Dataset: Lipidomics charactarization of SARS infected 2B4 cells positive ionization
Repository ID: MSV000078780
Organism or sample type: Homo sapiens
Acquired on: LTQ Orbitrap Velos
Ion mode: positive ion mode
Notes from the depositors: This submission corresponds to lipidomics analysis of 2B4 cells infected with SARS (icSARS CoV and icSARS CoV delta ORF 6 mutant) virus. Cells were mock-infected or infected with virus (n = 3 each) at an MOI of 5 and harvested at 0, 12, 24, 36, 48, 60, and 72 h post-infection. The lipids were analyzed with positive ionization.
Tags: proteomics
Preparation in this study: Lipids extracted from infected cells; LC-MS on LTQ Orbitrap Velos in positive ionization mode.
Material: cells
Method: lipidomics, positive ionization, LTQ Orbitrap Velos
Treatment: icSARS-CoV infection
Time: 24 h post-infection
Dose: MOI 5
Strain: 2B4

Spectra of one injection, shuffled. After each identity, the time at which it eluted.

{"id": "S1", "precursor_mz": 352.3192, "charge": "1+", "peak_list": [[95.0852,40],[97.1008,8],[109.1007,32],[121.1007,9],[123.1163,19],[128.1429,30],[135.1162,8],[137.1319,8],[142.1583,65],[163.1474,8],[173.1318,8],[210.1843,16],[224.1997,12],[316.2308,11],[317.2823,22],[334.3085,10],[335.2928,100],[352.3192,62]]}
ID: The ion is C22H42NO2+. tR 18.34 min.
Peak formulas, by exact mass: 95.0852 = C7H11+; 97.1008 = C7H13+; 109.1007 = C8H13+; 121.1007 = C9H13+; 123.1163 = C9H15+; 128.1429 = C8H18N+; 135.1162 = C10H15+; 137.1319 = C10H17+; 142.1583 = C9H20N+; 163.1474 = C12H19+; 173.1318 = C13H17+; 210.1843 = C13H24NO+; 224.1997 = C14H26NO+; 317.2823 = C22H37O+ (loss of H2O + NH3); 334.3085 = C22H40NO+ (loss of H2O); 335.2928 = C22H39O2+ (loss of NH3); 352.3192 = precursor

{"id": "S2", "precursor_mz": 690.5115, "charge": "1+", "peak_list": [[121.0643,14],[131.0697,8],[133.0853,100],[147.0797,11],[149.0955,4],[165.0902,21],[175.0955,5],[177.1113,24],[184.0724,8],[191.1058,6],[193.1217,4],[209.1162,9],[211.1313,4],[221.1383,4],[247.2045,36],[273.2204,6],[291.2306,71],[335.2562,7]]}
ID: Ion C37H72NO10+, likely [M+NH4]+ of C37H68O10; structure open. tR 18.67 min.
Peak formulas, by exact mass: 121.0643 = C8H9O+; 131.0697 = C6H11O3+; 147.0797 = C10H11O+; 149.0955 = C10H13O+; 165.0902 = C10H13O2+; 175.0955 = C8H15O4+; 191.1058 = C12H15O2+; 193.1217 = C12H17O2+; 209.1162 = C12H17O3+; 247.2045 = C17H27O+; 273.2204 = C19H29O+; 291.2306 = C19H31O2+; 335.2562 = C21H35O3+
Candidates for C37H68O10 [M+NH4]+, with the chance of each: CCCCCCCCCc1ccc(OCCOCCOCCOCCOCCOCCOCCOCCOCCOCCCC)cc1, p=0.13; CCCCCCCCCc1ccc(OCCOCCOCCOCCOCCOCCOCCOCCOCCOC(C)(C)C)cc1 (in silico), p=0.07; other, p=0.80

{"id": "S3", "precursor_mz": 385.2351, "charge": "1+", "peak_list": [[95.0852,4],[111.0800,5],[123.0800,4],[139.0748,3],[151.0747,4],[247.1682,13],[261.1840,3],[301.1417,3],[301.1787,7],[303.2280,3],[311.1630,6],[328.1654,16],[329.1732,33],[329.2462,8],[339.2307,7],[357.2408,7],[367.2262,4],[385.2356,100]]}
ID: The ion is C24H33O4+. tR 20.08 min.
Peak formulas, by exact mass: 95.0852 = C7H11+; 111.0800 = C7H11O+; 123.0800 = C8H11O+; 139.0748 = C8H11O2+; 151.0747 = C9H11O2+; 247.1682 = C16H23O2+; 261.1840 = C17H25O2+; 301.1417 = C18H21O4+ (loss of C6H12); 301.1787 = C19H25O3+ (loss of C5H8O); 311.1630 = C20H23O3+ (loss of C4H10O); 328.1654 = C20H24O4+•; 329.1732 = C20H25O4+ (loss of C4H8); 329.2462 = C22H33O2+ (loss of C2O2); 339.2307 = C23H31O2+ (loss of CH2O2); 357.2408 = C23H33O3+ (loss of CO); 367.2262 = C24H31O3+ (loss of H2O); 385.2356 = precursor

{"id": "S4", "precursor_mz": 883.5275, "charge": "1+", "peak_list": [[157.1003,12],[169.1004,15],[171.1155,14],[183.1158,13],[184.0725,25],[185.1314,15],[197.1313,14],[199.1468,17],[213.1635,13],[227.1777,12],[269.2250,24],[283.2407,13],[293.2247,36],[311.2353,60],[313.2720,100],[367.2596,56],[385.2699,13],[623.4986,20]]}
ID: [M+H]+ of PI 38:6, C47H79O13P. tR 23.98 min.
Peak formulas, by exact mass: 157.1003 = C12H13+; 169.1004 = C13H13+; 171.1155 = C13H15+; 183.1158 = C14H15+; 184.0725 = C9H12O4+•; 185.1314 = C14H17+; 197.1313 = C15H17+; 199.1468 = C15H19+; 213.1635 = C16H21+; 227.1777 = C17H23+; 269.2250 = C20H29+; 283.2407 = C21H31+; 293.2247 = C22H29+; 311.2353 = C22H31O+; 313.2720 = C19H37O3+; 367.2596 = C18H40O5P+; 385.2699 = C18H42O6P+

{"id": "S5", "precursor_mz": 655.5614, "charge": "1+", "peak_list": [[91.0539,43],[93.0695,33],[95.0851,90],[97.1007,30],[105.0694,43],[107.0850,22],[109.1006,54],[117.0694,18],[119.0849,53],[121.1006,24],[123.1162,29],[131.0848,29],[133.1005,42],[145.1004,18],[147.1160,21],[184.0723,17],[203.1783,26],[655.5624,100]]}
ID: Ion C43H75O4+, likely [M+H-H2O]+ of C43H76O5; structure open. tR 28.94 min.
Peak formulas, by exact mass: 91.0539 = C7H7+; 93.0695 = C7H9+; 95.0851 = C7H11+; 97.1007 = C7H13+; 105.0694 = C8H9+; 107.0850 = C8H11+; 109.1006 = C8H13+; 117.0694 = C9H9+; 119.0849 = C9H11+; 121.1006 = C9H13+; 123.1162 = C9H15+; 131.0848 = C10H11+; 133.1005 = C10H13+; 145.1004 = C11H13+; 147.1160 = C11H15+; 184.0723 = C9H12O4+•; 203.1783 = C15H23+; 655.5624 = precursor

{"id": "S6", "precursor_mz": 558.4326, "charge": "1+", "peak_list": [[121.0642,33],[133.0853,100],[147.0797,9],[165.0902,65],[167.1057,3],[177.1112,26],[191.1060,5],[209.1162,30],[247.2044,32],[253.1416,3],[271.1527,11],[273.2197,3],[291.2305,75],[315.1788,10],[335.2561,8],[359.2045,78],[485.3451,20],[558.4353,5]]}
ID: Ion C31H60NO7+, likely [M+NH4]+ of C31H56O7; structure open. tR 20.19 min.
Peak formulas, by exact mass: 121.0642 = C8H9O+; 147.0797 = C10H11O+; 165.0902 = C10H13O2+; 191.1060 = C12H15O2+; 209.1162 = C12H17O3+; 247.2044 = C17H27O+; 271.1527 = C14H23O5+; 291.2305 = C19H31O2+; 315.1788 = C16H27O6+; 359.2045 = C18H31O7+; 485.3451 = C27H49O7+ (loss of C4H11N); 558.4353 = precursor

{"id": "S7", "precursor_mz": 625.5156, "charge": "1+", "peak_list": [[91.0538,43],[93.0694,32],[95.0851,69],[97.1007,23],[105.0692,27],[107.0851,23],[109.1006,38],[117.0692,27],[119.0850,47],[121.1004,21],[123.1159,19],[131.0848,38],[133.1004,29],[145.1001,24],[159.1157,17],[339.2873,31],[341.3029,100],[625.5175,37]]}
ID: Ion C41H69O4+, likely [M+H-H2O]+ of C41H70O5; structure open. tR 25.50 min.
Peak formulas, by exact mass: 91.0538 = C7H7+; 93.0694 = C7H9+; 95.0851 = C7H11+; 97.1007 = C7H13+; 105.0692 = C8H9+; 107.0851 = C8H11+; 109.1006 = C8H13+; 117.0692 = C9H9+; 119.0850 = C9H11+; 121.1004 = C9H13+; 123.1159 = C9H15+; 131.0848 = C10H11+; 133.1004 = C10H13+; 145.1001 = C11H13+; 159.1157 = C12H15+; 339.2873 = C21H39O3+; 341.3029 = C21H41O3+; 625.5175 = precursor

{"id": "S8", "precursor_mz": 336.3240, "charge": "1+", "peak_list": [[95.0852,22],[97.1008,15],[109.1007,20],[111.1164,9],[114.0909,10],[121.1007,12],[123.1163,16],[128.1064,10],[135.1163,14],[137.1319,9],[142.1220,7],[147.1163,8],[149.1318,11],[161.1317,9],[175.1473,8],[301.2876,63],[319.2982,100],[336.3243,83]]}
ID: The ion is C22H42NO+. tR 21.19 min.
Peak formulas, by exact mass: 95.0852 = C7H11+; 97.1008 = C7H13+; 109.1007 = C8H13+; 111.1164 = C8H15+; 114.0909 = C6H12NO+; 121.1007 = C9H13+; 123.1163 = C9H15+; 128.1064 = C7H14NO+; 135.1163 = C10H15+; 137.1319 = C10H17+; 142.1220 = C8H16NO+; 147.1163 = C11H15+; 149.1318 = C11H17+; 161.1317 = C12H17+; 175.1473 = C13H19+; 301.2876 = C22H37+ (loss of H2O + NH3); 319.2982 = C22H39O+ (loss of NH3); 336.3243 = precursor

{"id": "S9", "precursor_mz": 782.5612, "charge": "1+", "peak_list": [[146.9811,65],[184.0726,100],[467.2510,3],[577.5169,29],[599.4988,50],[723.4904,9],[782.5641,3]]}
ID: The ion is C42H82NNaO8P+. Class: Glycerophospholipids. tR 43.29 min.
Peak formulas, by exact mass: 146.9811 = C2H5NaO4P+; 577.5169 = C37H69O4+; 723.4904 = C39H73NaO8P+ (loss of C3H9N); 782.5641 = precursor

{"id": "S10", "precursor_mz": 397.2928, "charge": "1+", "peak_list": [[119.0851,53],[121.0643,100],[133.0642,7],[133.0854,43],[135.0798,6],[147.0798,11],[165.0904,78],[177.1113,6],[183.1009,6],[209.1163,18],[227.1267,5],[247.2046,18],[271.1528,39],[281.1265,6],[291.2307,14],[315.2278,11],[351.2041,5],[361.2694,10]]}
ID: Ion C23H41O5+, likely [M+H]+ of C23H40O5; structure open. tR 16.25 min.
Peak formulas, by exact mass: 119.0851 = C9H11+; 121.0643 = C8H9O+; 133.0642 = C9H9O+; 135.0798 = C9H11O+; 147.0798 = C10H11O+; 165.0904 = C10H13O2+; 183.1009 = C10H15O3+; 209.1163 = C12H17O3+; 227.1267 = C12H19O4+; 247.2046 = C17H27O+; 271.1528 = C14H23O5+; 291.2307 = C19H31O2+
Candidates for C23H40O5 [M+H]+, with the chance of each: nonoxynol 4, CCCCCCCCCc1ccc(OCCOCCOCCOCCO)cc1, p=0.08; CCCCCCC(C)(C)c1ccc(OCCOCCOCCOCCO)cc1, p=0.06; other, p=0.86

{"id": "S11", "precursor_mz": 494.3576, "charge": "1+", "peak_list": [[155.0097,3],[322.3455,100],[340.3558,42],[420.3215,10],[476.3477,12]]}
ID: C25H52NO6P, seen as [M+H]+: LPE O-20:1. tR 27.10 min.
Peak formulas, by exact mass: 155.0097 = C3H8O5P+; 322.3455 = C22H44N+; 476.3477 = C25H51NO5P+ (loss of H2O)

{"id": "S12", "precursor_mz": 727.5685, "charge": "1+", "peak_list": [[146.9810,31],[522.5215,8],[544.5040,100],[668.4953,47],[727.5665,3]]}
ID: Ion C39H81N2NaO6P+, likely [M+Na]+ of C39H81N2O6P; structure open. tR 39.18 min.
Peak formulas, by exact mass: 146.9810 = C2H5NaO4P+; 522.5215 = C34H68NO2+; 544.5040 = C34H67NNaO2+; 668.4953 = C36H72NNaO6P+ (loss of C3H9N); 727.5665 = precursor

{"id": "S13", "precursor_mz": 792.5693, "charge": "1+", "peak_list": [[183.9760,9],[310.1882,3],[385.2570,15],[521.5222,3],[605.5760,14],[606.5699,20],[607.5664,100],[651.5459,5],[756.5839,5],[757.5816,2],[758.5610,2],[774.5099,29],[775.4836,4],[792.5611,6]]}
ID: [M+H]+ of PS 36:0, C42H82NO10P (rule-based lipid annotation). tR 25.47 min.
Peak formulas, by exact mass: 385.2570 = C21H37O6+; 651.5459 = C40H76O4P+

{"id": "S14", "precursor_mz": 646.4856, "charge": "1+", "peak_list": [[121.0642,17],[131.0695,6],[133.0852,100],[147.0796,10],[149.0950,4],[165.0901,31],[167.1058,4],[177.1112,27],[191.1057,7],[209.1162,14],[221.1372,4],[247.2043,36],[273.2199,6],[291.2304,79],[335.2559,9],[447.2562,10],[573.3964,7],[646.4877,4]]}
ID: Ion C35H68NO9+, likely [M+NH4]+ of C35H64O9; structure open. tR 19.08 min.
Peak formulas, by exact mass: 121.0642 = C8H9O+; 131.0695 = C6H11O3+; 147.0796 = C10H11O+; 165.0901 = C10H13O2+; 191.1057 = C12H15O2+; 209.1162 = C12H17O3+; 247.2043 = C17H27O+; 273.2199 = C19H29O+; 291.2304 = C19H31O2+; 335.2559 = C21H35O3+; 447.2562 = C22H39O9+; 573.3964 = C31H57O9+ (loss of C4H11N); 646.4877 = precursor
Candidates for C35H64O9 [M+NH4]+, with the chance of each: CCCCCCCCCc1ccc(OCCOCCOCCOCCOCCOCCOCCOCCOCCCC)cc1, p=0.08; CCCCCCCCCc1ccc(OCCOCCOCCOCCOCCOCCOCCOCCOC(C)(C)C)cc1 (in silico), p=0.06; other, p=0.86

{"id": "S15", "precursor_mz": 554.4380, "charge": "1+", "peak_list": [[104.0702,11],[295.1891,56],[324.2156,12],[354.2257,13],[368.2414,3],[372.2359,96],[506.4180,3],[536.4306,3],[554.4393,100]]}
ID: C32H60NO6+ fits the precursor and fragments; [M+H]+ of C32H59NO6. Structure not assigned. tR 19.81 min.
Peak formulas, by exact mass: 104.0702 = C4H10NO2+; 295.1891 = C17H27O4+; 324.2156 = C18H30NO4+; 354.2257 = C19H32NO5+; 372.2359 = C19H34NO6+; 554.4393 = precursor

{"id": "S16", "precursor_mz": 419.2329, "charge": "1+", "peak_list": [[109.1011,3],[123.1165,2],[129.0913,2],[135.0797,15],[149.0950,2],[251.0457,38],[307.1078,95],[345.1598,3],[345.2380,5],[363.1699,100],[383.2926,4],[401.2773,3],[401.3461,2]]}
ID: Ion C24H36O4P+, likely [M+H]+ of C24H35O4P; structure open. tR 22.73 min.
Peak formulas, by exact mass: 135.0797 = C9H11O+; 251.0457 = C12H12O4P+; 307.1078 = C16H20O4P+; 363.1699 = C20H28O4P+ (loss of C4H8)

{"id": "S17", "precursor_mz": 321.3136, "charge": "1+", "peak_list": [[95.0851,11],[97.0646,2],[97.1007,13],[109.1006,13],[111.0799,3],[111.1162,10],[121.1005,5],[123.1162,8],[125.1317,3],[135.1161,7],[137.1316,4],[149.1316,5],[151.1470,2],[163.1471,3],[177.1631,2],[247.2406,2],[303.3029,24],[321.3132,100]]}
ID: Level 3: related to the [M+H-H2O]+ ion of Lactobacillic acid, CCCCCCC1CC1CCCCCCCCCC(=O)O, with +C3H6 (+42.0470 Da). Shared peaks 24, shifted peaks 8. Ion formula C22H41O+. tR 30.19 min.
Peak formulas, by exact mass: 95.0851 = C7H11+; 97.0646 = C6H9O+; 97.1007 = C7H13+; 109.1006 = C8H13+; 111.0799 = C7H11O+; 111.1162 = C8H15+; 121.1005 = C9H13+; 123.1162 = C9H15+; 125.1317 = C9H17+; 135.1161 = C10H15+; 137.1316 = C10H17+; 149.1316 = C11H17+; 151.1470 = C11H19+; 163.1471 = C12H19+; 177.1631 = C13H21+; 247.2406 = C18H31+ (loss of C4H10O); 303.3029 = C22H39+ (loss of H2O); 321.3132 = precursor

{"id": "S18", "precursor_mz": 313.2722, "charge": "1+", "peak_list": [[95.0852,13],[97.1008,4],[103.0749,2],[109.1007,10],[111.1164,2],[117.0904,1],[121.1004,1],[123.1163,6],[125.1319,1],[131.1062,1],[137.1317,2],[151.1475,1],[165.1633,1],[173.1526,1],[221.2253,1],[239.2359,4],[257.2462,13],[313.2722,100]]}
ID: The ion is C19H37O3+. tR 21.77 min.
Peak formulas, by exact mass: 95.0852 = C7H11+; 97.1008 = C7H13+; 103.0749 = C5H11O2+; 109.1007 = C8H13+; 111.1164 = C8H15+; 117.0904 = C6H13O2+; 121.1004 = C9H13+; 123.1163 = C9H15+; 125.1319 = C9H17+; 131.1062 = C7H15O2+; 137.1317 = C10H17+; 151.1475 = C11H19+; 165.1633 = C12H21+; 221.2253 = C16H29+ (loss of C3H8O3); 239.2359 = C16H31O+ (loss of C3H6O2); 257.2462 = C16H33O2+ (loss of C3H4O); 313.2722 = precursor

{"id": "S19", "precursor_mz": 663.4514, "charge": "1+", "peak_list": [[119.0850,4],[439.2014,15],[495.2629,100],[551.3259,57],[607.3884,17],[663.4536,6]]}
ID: [M+H]+ of Tris(2,4-di-tert-butylphenyl)phosphate (C42H63O4P); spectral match. CC(C)(C)c1ccc(OP(=O)(Oc2ccc(C(C)(C)C)cc2C(C)(C)C)Oc2ccc(C(C)(C)C)cc2C(C)(C)C)c(C(C)(C)C)c1. tR 18.07 min.
Peak formulas, by exact mass: 439.2014 = C26H32O4P+; 495.2629 = C30H40O4P+; 551.3259 = C34H48O4P+; 607.3884 = C38H56O4P+ (loss of C4H8); 663.4536 = precursor

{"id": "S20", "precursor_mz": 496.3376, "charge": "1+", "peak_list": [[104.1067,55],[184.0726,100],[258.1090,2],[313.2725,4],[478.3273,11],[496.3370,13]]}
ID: Level 3: LPC 16:0 | C24H50NO7P | [M+H]+. tR 18.00 min.
Peak formulas, by exact mass: 104.1067 = C5H14NO+; 184.0726 = C5H15NO4P+; 478.3273 = C24H49NO6P+ (loss of H2O); 496.3370 = precursor

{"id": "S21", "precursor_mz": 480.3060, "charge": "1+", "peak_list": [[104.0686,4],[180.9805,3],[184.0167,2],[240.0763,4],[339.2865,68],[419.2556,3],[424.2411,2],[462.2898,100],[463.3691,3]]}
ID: lysophosphatidylethanolamine; LPE 18:1; C23H46NO7P; [M+H]+. tR 19.07 min.

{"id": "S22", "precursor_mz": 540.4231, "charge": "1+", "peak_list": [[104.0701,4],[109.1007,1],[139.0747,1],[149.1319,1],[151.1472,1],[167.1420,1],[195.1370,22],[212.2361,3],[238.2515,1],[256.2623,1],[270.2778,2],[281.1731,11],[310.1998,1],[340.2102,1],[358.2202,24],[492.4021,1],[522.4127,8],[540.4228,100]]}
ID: Ion formula probably C31H58NO6+. tR 19.34 min.
Peak formulas, by exact mass: 104.0701 = C4H10NO2+; 109.1007 = C8H13+; 151.1472 = C11H19+; 195.1370 = C12H19O2+; 212.2361 = C14H30N+; 270.2778 = C17H36NO+; 281.1731 = C16H25O4+; 310.1998 = C17H28NO4+; 340.2102 = C18H30NO5+; 358.2202 = C18H32NO6+; 492.4021 = C30H54NO4+ (loss of CH4O2); 522.4127 = C31H56NO5+ (loss of H2O); 540.4228 = precursor

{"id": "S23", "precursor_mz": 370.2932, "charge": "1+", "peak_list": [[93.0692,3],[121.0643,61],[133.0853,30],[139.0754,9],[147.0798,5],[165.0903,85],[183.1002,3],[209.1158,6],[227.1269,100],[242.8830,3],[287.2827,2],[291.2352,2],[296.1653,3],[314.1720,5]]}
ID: Ion C21H40NO4+, likely [M+NH4]+ of C21H36O4; structure open. tR 16.71 min.
Peak formulas, by exact mass: 121.0643 = C8H9O+; 139.0754 = C8H11O2+; 147.0798 = C10H11O+; 165.0903 = C10H13O2+; 227.1269 = C12H19O4+
Candidates for C21H36O4 [M+NH4]+, with the chance of each: CCCCCCC(C)(C)c1ccc(OCCOCCOCCO)cc1, p=0.29; other, p=0.71

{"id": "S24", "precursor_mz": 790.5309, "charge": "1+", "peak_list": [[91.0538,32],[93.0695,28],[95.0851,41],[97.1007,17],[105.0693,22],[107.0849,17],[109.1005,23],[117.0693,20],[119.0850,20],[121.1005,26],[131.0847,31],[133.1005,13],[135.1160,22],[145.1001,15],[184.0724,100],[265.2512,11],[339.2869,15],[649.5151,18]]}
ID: The ion is C45H77NO8P+. tR 38.73 min.
Peak formulas, by exact mass: 91.0538 = C7H7+; 93.0695 = C7H9+; 95.0851 = C7H11+; 97.1007 = C7H13+; 105.0693 = C8H9+; 107.0849 = C8H11+; 109.1005 = C8H13+; 117.0693 = C9H9+; 119.0850 = C9H11+; 121.1005 = C9H13+; 131.0847 = C10H11+; 133.1005 = C10H13+; 135.1160 = C10H15+; 145.1001 = C11H13+; 184.0724 = C5H15NO4P+; 265.2512 = C18H33O+; 339.2869 = C21H39O3+

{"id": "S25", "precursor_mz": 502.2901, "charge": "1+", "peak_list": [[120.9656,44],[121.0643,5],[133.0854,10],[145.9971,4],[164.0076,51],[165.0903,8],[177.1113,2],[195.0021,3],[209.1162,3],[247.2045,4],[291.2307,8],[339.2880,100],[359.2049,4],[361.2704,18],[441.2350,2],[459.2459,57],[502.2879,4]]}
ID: Ion C23H46NNaO7P+, likely [M+Na]+ of C23H46NO7P; structure open. tR 18.17 min.
Peak formulas, by exact mass: 121.0643 = C8H9O+; 133.0854 = C6H13O3+; 164.0076 = C2H8NNaO4P+; 165.0903 = C10H13O2+; 247.2045 = C17H27O+; 291.2307 = C19H31O2+; 339.2880 = C21H39O3+; 361.2704 = C21H38NaO3+; 459.2459 = C21H41NaO7P+ (loss of C2H5N); 502.2879 = precursor

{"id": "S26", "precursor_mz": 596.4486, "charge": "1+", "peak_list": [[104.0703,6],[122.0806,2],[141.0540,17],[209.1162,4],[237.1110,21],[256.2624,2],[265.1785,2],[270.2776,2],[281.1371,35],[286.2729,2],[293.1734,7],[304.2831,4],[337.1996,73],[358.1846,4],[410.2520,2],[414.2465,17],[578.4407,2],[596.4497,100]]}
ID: C34H62NO7+ fits the precursor and fragments; [M+H]+ of C34H61NO7. Structure not assigned. tR 20.46 min.
Peak formulas, by exact mass: 104.0703 = C4H10NO2+; 141.0540 = C7H9O3+; 209.1162 = C12H17O3+; 237.1110 = C13H17O4+; 281.1371 = C15H21O5+; 293.1734 = C17H25O4+; 304.2831 = C17H38NO3+; 337.1996 = C19H29O5+; 358.1846 = C17H28NO7+; 414.2465 = C21H36NO7+; 596.4497 = precursor
